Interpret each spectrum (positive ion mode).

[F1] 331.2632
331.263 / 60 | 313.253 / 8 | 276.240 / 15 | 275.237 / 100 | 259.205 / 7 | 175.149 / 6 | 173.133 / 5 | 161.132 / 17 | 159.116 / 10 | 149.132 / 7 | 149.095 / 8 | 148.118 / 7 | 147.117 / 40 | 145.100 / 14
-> The ion is C22H35O2+. Confidence 1.00. RT = 3.9 min.
Peak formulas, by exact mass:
149.095 C10H13O+
173.133 C13H17+
259.205 C18H27O+ (loss of C4H8O)
275.237 C19H31O+ (loss of C3H4O)
313.253 C22H33O+ (loss of H2O)
331.263 C22H35O2+ (precursor)
Possible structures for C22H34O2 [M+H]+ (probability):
C=C1CC2CCCCC2(C)C2CCC3(C)CC4OCCOC4C3C12, p=6%
C=C1CC2C3C4OCCOC4CC3(C)CCC2C2(C)CCCCC12, p=5%
something else, p=89%

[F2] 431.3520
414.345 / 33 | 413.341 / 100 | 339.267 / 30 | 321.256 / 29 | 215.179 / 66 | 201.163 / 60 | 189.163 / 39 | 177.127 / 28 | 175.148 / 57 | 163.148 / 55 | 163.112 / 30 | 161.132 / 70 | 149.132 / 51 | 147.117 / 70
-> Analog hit: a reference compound | COC(=O)CCC(C)C1CCC2C3C(O)CC4CC(O)CCC4(C)C3CCC12C | [M+H-H2O]+ | delta +42.0470 | +C3H6. (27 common, 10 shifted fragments) Ion formula C28H47O3+. The scaffold is a hypothesis. RT = 4.2 min.
Peak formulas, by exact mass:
163.112 C11H15O+
175.148 C13H19+
177.127 C12H17O+
189.163 C14H21+
201.163 C15H21+
215.179 C16H23+
413.341 C28H45O2+ (loss of H2O)

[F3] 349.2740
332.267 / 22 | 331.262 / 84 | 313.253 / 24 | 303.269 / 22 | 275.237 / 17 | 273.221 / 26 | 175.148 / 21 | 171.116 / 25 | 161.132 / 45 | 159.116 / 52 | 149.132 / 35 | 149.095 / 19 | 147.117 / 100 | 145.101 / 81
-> The ion is C22H37O3+. Confidence 0.99. RT = 3.7 min.
Peak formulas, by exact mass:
171.116 C13H15+
175.148 C13H19+
273.221 C19H29O+ (loss of C3H8O2)
275.237 C19H31O+ (loss of C3H6O2)
303.269 C21H35O+ (loss of CH2O2)
313.253 C22H33O+ (loss of 2 H2O)
331.262 C22H35O2+ (loss of H2O)

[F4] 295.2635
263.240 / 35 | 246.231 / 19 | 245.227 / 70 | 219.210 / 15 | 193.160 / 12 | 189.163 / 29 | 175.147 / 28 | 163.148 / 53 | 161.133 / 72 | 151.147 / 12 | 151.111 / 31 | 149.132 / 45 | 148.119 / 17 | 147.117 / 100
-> Ion C19H35O2+, likely [M+H]+ of C19H34O2; structure open. Likely class: Fatty Acyls. Confidence 0.93. RT = 3.9 min.
Peak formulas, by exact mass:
151.111 C10H15O+
151.147 C11H19+
219.210 C16H27+ (loss of C3H8O2)

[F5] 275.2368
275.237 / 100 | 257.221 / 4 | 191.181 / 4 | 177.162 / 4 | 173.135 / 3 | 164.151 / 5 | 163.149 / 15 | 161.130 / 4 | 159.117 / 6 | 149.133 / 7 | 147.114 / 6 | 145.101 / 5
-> The ion is C19H31O+. Confidence 0.94. RT = 3.9 min.
Possible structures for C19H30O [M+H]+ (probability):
CC12CCCC1C1CCC3CC(=O)CCC3(C)C1CC2, p=11%
CC12CCCC1C1CC=C3CC(O)CCC3(C)C1CC2, p=10%
(5alpha)-androstan-17-one, CC12CCC3C(CCC4CCCCC43C)C1CCC2=O, p=5%
something else, p=74%

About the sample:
Acquired on: maXis
Sample: material: synthetic acyl ester mixture with fatty acid C22:3; run type: standard; method: LC-MS/MS, maXis Q-ToF, positive mode
Study: Synthetic mixtures of acyl esters
Accession: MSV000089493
